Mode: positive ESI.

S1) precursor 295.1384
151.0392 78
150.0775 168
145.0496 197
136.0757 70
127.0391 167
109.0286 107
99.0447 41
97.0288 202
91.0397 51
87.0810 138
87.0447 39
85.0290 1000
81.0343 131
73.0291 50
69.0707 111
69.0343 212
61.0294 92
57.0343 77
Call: Likely formula C12H22O8 ([M+H]+, ion C12H23O8+). Collision energy 27.5.
Peak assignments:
57.0343: C3H5O+
61.0294: C2H5O2+
69.0343: C4H5O+
69.0707: C5H9+
73.0291: C3H5O2+
81.0343: C5H5O+
85.0290: C4H5O2+
87.0810: C5H11O+
91.0397: C3H7O3+
97.0288: C5H5O2+
99.0447: C5H7O2+
109.0286: C6H5O2+
127.0391: C6H7O3+
145.0496: C6H9O4+
151.0392: C8H7O3+

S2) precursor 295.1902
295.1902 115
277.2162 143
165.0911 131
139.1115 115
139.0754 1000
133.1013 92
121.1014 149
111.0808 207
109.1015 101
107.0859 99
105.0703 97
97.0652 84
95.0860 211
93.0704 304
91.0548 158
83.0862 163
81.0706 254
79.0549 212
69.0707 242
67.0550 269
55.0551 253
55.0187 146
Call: Composition C17H27O4+; not identified further. Collision energy 27.5.
Peak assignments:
55.0187: C3H3O+
55.0551: C4H7+
67.0550: C5H7+
69.0707: C5H9+
79.0549: C6H7+
81.0706: C6H9+
83.0862: C6H11+
91.0548: C7H7+
93.0704: C7H9+
95.0860: C7H11+
97.0652: C6H9O+
105.0703: C8H9+
107.0859: C8H11+
109.1015: C8H13+
111.0808: C7H11O+
121.1014: C9H13+
133.1013: C10H13+
139.0754: C8H11O2+
139.1115: C9H15O+
165.0911: C10H13O2+
295.1902: precursor

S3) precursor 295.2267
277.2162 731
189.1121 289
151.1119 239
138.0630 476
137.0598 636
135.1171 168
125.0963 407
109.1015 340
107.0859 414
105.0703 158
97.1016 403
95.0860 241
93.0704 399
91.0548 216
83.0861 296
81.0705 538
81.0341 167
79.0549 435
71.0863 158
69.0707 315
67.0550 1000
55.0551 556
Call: Composition C18H31O3+; not identified further. Collision energy 27.5.
Peak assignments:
55.0551: C4H7+
67.0550: C5H7+
69.0707: C5H9+
71.0863: C5H11+
79.0549: C6H7+
81.0341: C5H5O+
81.0705: C6H9+
83.0861: C6H11+
91.0548: C7H7+
93.0704: C7H9+
95.0860: C7H11+
97.1016: C7H13+
105.0703: C8H9+
107.0859: C8H11+
109.1015: C8H13+
125.0963: C8H13O+
135.1171: C10H15+
137.0598: C8H9O2+
151.1119: C10H15O+
277.2162: C18H29O2+

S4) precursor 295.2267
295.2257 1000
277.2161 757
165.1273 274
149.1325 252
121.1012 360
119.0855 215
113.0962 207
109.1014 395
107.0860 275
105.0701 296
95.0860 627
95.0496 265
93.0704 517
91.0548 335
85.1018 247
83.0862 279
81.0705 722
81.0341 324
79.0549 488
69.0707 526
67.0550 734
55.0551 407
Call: Composition C18H31O3+; not identified further. Collision energy 27.5.
Peak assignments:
55.0551: C4H7+
67.0550: C5H7+
69.0707: C5H9+
79.0549: C6H7+
81.0341: C5H5O+
81.0705: C6H9+
83.0862: C6H11+
85.1018: C6H13+
91.0548: C7H7+
93.0704: C7H9+
95.0496: C6H7O+
95.0860: C7H11+
105.0701: C8H9+
107.0860: C8H11+
109.1014: C8H13+
113.0962: C7H13O+
119.0855: C9H11+
121.1012: C9H13+
149.1325: C11H17+
165.1273: C11H17O+
277.2161: C18H29O2+
295.2257: precursor

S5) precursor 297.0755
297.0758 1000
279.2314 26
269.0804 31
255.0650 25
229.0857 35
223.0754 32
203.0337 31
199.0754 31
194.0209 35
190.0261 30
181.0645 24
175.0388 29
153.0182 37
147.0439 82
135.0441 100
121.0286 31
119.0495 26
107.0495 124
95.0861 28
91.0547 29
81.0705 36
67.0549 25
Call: Composition C17H13O5+; not identified further. Collision energy 27.5.
Peak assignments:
67.0549: C5H7+
91.0547: C7H7+
107.0495: C7H7O+
119.0495: C8H7O+
121.0286: C7H5O2+
135.0441: C8H7O2+
147.0439: C9H7O2+
153.0182: C7H5O4+
175.0388: C10H7O3+
181.0645: C13H9O+
190.0261: C10H6O4+•
194.0209: C9H6O5+•
199.0754: C13H11O2+
203.0337: C11H7O4+
223.0754: C15H11O2+
255.0650: C15H11O4+
269.0804: C16H13O4+
297.0758: precursor

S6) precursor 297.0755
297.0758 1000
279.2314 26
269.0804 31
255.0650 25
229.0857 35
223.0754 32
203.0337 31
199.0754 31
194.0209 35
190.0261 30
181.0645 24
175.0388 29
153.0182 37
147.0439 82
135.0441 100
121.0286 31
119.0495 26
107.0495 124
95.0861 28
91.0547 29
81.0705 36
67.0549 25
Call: Composition C17H13O5+; not identified further. Collision energy 27.5.
Peak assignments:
67.0549: C5H7+
91.0547: C7H7+
107.0495: C7H7O+
119.0495: C8H7O+
121.0286: C7H5O2+
135.0441: C8H7O2+
147.0439: C9H7O2+
153.0182: C7H5O4+
175.0388: C10H7O3+
181.0645: C13H9O+
190.0261: C10H6O4+•
194.0209: C9H6O5+•
199.0754: C13H11O2+
203.0337: C11H7O4+
223.0754: C15H11O2+
255.0650: C15H11O4+
269.0804: C16H13O4+
297.0758: precursor

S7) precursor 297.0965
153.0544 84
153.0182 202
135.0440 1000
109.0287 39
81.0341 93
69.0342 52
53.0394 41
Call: Composition C14H17O7+; not identified further. Collision energy 27.5.
Peak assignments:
53.0394: C4H5+
69.0342: C4H5O+
81.0341: C5H5O+
135.0440: C8H7O2+
153.0182: C7H5O4+
153.0544: C8H9O3+

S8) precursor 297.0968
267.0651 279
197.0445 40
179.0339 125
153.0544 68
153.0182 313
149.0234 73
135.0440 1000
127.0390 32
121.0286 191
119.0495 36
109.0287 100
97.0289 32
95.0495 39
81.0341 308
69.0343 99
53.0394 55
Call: Composition C14H17O7+; not identified further. Collision energy 27.5.
Peak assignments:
53.0394: C4H5+
69.0343: C4H5O+
81.0341: C5H5O+
109.0287: C6H5O2+
121.0286: C7H5O2+
135.0440: C8H7O2+
149.0234: C8H5O3+
153.0182: C7H5O4+
153.0544: C8H9O3+
179.0339: C9H7O4+
197.0445: C9H9O5+

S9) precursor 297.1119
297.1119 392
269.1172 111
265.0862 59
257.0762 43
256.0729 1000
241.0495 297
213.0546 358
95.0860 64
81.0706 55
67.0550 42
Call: Composition C18H17O4+; not identified further. Collision energy 27.5.
Peak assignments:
67.0550: C5H7+
81.0706: C6H9+
95.0860: C7H11+
213.0546: C13H9O3+
241.0495: C14H9O4+
256.0729: C15H12O4+•
265.0862: C17H13O3+
269.1172: C17H17O3+
297.1119: precursor

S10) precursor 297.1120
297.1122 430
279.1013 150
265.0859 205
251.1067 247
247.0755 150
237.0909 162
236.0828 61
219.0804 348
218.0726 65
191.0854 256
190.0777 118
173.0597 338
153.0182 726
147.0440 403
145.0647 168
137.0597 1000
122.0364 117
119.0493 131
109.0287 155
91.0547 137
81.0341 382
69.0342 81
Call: Composition C18H17O4+; not identified further. Collision energy 27.5.
Peak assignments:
69.0342: C4H5O+
81.0341: C5H5O+
91.0547: C7H7+
109.0287: C6H5O2+
119.0493: C8H7O+
122.0364: C7H6O2+•
137.0597: C8H9O2+
145.0647: C10H9O+
147.0440: C9H7O2+
153.0182: C7H5O4+
173.0597: C11H9O2+
190.0777: C15H10+•
191.0854: C15H11+
219.0804: C16H11O+
237.0909: C16H13O2+
247.0755: C17H11O2+
251.1067: C17H15O2+
265.0859: C17H13O3+
279.1013: C18H15O3+
297.1122: precursor

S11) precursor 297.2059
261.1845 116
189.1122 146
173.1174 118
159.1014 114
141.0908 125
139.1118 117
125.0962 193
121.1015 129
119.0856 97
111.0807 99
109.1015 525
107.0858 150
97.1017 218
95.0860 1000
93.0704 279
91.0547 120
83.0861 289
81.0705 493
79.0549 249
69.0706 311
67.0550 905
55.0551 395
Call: Composition C17H29O4+; not identified further. Collision energy 27.5.
Peak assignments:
55.0551: C4H7+
67.0550: C5H7+
69.0706: C5H9+
79.0549: C6H7+
81.0705: C6H9+
83.0861: C6H11+
91.0547: C7H7+
93.0704: C7H9+
95.0860: C7H11+
97.1017: C7H13+
107.0858: C8H11+
109.1015: C8H13+
111.0807: C7H11O+
119.0856: C9H11+
121.1015: C9H13+
125.0962: C8H13O+
139.1118: C9H15O+
141.0908: C8H13O2+
159.1014: C8H15O3+
173.1174: C9H17O3+
189.1122: C9H17O4+
261.1845: C17H25O2+

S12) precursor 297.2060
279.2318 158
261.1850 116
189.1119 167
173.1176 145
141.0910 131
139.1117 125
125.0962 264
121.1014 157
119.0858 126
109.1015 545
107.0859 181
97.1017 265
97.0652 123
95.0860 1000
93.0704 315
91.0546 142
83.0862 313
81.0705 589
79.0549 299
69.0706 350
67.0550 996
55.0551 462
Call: Composition C17H29O4+; not identified further. Collision energy 27.5.
Peak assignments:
55.0551: C4H7+
67.0550: C5H7+
69.0706: C5H9+
79.0549: C6H7+
81.0705: C6H9+
83.0862: C6H11+
91.0546: C7H7+
93.0704: C7H9+
95.0860: C7H11+
97.0652: C6H9O+
97.1017: C7H13+
107.0859: C8H11+
109.1015: C8H13+
119.0858: C9H11+
121.1014: C9H13+
125.0962: C8H13O+
139.1117: C9H15O+
141.0910: C8H13O2+
173.1176: C9H17O3+
189.1119: C9H17O4+
261.1850: C17H25O2+

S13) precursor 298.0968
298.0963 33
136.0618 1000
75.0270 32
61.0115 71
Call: 5'-methylthioadenosine, C11H15N5O3S, [M+H]+, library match (level 2). SMILES CSCC1OC(n2cnc3c(N)ncnc32)C(O)C1O. Collision energy 27.5.
Peak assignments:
61.0115: C2H5S+
75.0270: C3H7S+
136.0618: C5H6N5+ protonated adenine
298.0963: precursor

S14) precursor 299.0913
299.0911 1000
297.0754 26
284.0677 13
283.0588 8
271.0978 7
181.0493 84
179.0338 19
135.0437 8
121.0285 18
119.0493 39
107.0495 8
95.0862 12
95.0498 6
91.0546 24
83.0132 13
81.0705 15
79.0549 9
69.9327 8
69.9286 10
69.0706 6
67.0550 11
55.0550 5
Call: Composition C17H15O5+; not identified further. Collision energy 27.5.
Peak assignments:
55.0550: C4H7+
67.0550: C5H7+
69.0706: C5H9+
79.0549: C6H7+
81.0705: C6H9+
83.0132: C4H3O2+
91.0546: C7H7+
95.0498: C6H7O+
107.0495: C7H7O+
119.0493: C8H7O+
121.0285: C7H5O2+
135.0437: C8H7O2+
179.0338: C9H7O4+
181.0493: C9H9O4+
271.0978: C16H15O4+
284.0677: C16H12O5+•
299.0911: precursor

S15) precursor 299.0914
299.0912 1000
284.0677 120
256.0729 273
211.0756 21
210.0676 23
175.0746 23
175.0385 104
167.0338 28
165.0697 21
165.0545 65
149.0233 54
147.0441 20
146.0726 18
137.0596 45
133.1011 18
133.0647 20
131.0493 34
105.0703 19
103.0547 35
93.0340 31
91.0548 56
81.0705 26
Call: Likely formula C17H14O5 ([M+H]+, ion C17H15O5+). Collision energy 27.5.
Peak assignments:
81.0705: C6H9+
91.0548: C7H7+
93.0340: C6H5O+
103.0547: C8H7+
105.0703: C8H9+
131.0493: C9H7O+
133.0647: C9H9O+
137.0596: C8H9O2+
147.0441: C9H7O2+
149.0233: C8H5O3+
165.0545: C9H9O3+
165.0697: C13H9+
167.0338: C8H7O4+
175.0385: C10H7O3+
175.0746: C11H11O2+
211.0756: C14H11O2+
256.0729: C15H12O4+•
284.0677: C16H12O5+•
299.0912: precursor

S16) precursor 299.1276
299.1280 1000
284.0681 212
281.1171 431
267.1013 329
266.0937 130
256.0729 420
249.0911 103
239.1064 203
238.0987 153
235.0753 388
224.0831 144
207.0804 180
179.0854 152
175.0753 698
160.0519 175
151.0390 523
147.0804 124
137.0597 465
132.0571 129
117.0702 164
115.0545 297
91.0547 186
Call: Composition C18H19O4+; not identified further. Collision energy 27.5.
Peak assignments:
91.0547: C7H7+
115.0545: C9H7+
117.0702: C9H9+
132.0571: C9H8O+•
137.0597: C8H9O2+
147.0804: C10H11O+
151.0390: C8H7O3+
160.0519: C10H8O2+•
175.0753: C11H11O2+
179.0854: C14H11+
207.0804: C15H11O+
224.0831: C15H12O2+•
235.0753: C16H11O2+
238.0987: C16H14O2+•
239.1064: C16H15O2+
249.0911: C17H13O2+
256.0729: C15H12O4+•
266.0937: C17H14O3+•
267.1013: C17H15O3+
281.1171: C18H17O3+
299.1280: precursor

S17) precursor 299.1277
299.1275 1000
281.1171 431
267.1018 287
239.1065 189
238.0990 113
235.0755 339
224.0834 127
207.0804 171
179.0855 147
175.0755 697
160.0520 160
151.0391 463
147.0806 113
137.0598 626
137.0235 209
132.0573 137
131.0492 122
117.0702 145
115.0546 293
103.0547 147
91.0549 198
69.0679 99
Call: Composition C18H19O4+; not identified further. Collision energy 27.5.
Peak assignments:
91.0549: C7H7+
103.0547: C8H7+
115.0546: C9H7+
117.0702: C9H9+
131.0492: C9H7O+
132.0573: C9H8O+•
137.0235: C7H5O3+
137.0598: C8H9O2+
147.0806: C10H11O+
151.0391: C8H7O3+
160.0520: C10H8O2+•
175.0755: C11H11O2+
179.0855: C14H11+
207.0804: C15H11O+
224.0834: C15H12O2+•
235.0755: C16H11O2+
238.0990: C16H14O2+•
239.1065: C16H15O2+
267.1018: C17H15O3+
281.1171: C18H17O3+
299.1275: precursor

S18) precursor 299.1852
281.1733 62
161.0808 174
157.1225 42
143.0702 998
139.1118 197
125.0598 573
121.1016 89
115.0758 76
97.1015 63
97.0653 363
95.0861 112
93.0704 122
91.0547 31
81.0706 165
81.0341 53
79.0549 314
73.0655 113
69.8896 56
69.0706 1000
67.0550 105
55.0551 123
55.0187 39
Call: Composition C16H27O5+; not identified further. Collision energy 27.5.
Peak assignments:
55.0551: C4H7+
67.0550: C5H7+
69.0706: C5H9+
73.0655: C4H9O+
79.0549: C6H7+
81.0341: C5H5O+
81.0706: C6H9+
93.0704: C7H9+
95.0861: C7H11+
97.0653: C6H9O+
97.1015: C7H13+
115.0758: C6H11O2+
121.1016: C9H13+
125.0598: C7H9O2+
139.1118: C9H15O+
143.0702: C7H11O3+
157.1225: C9H17O2+
161.0808: C7H13O4+

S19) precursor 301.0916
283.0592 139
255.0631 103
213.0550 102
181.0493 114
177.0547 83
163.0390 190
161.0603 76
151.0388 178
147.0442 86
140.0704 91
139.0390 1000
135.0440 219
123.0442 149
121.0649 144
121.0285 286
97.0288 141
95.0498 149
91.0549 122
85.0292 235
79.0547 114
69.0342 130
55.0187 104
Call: Likely formula C13H16O8 ([M+H]+, ion C13H17O8+). Collision energy 27.5.
Peak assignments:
55.0187: C3H3O+
69.0342: C4H5O+
79.0547: C6H7+
85.0292: C4H5O2+
91.0549: C7H7+
95.0498: C6H7O+
97.0288: C5H5O2+
121.0285: C7H5O2+
121.0649: C8H9O+
123.0442: C7H7O2+
135.0440: C8H7O2+
139.0390: C7H7O3+
147.0442: C9H7O2+
151.0388: C8H7O3+
161.0603: C10H9O2+
163.0390: C9H7O3+
177.0547: C10H9O3+
181.0493: C9H9O4+

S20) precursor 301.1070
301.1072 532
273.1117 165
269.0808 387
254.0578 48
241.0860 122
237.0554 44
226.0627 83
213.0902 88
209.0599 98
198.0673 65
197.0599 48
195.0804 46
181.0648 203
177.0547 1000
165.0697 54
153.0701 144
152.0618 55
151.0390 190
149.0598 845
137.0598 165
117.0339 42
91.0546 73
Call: Composition C17H17O5+; not identified further. Collision energy 27.5.
Peak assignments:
91.0546: C7H7+
117.0339: C8H5O+
137.0598: C8H9O2+
149.0598: C9H9O2+
151.0390: C8H7O3+
153.0701: C12H9+
165.0697: C13H9+
177.0547: C10H9O3+
181.0648: C13H9O+
195.0804: C14H11O+
197.0599: C13H9O2+
209.0599: C14H9O2+
237.0554: C15H9O3+
241.0860: C15H13O3+
269.0808: C16H13O4+
273.1117: C16H17O4+
301.1072: precursor

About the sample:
Source given for the study: Callistemon rigidus
Mass spectrometer: Q Exactive
Title: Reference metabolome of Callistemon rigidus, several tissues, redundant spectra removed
